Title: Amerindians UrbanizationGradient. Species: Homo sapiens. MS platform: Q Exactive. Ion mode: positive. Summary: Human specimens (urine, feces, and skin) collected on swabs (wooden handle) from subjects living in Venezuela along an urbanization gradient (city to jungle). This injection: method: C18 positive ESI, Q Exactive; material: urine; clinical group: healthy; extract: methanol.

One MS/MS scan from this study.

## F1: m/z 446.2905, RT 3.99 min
[76.0396,48] C2H6NO2+, [81.0702,22] C6H9+, [93.0699,17] C7H9+, [95.0856,26] C7H11+, [97.0650,30], [105.0701,17] C8H9+, [107.0856,22] C8H11+, [109.1012,20] C8H13+, [119.0855,17] C9H11+, [121.1013,21] C9H13+, [131.0855,17] C10H11+, [133.1013,25] C10H13+, [145.1014,44] C11H13+, [147.1169,22] C11H15+, [157.1014,20] C12H13+, [159.1172,30] C12H15+, [177.1277,29] C12H17O+, [193.1228,18], [199.1483,20] C15H19+, [209.1172,27], [307.2413,39] C23H31+, [317.2263,25] C24H29+, [335.2368,79] C24H31O+, [353.2480,100] C24H33O2+, [371.2585,43] C24H35O3+, [410.2695,29] C26H36NO3+, [428.2793,66] C26H38NO4+, [446.2876,18] precursor
Result: Level 3: related to the [M+H-H2O]+ ion of glycohyocholic acid, CC(CCC(=O)NCC(=O)O)C1CCC2C3C(O)C(O)C4CC(O)CCC4(C)C3CCC12C, with -H2 (-2.0157 Da). That gives C26H40NO5+. Treat the relationship as a lead only.
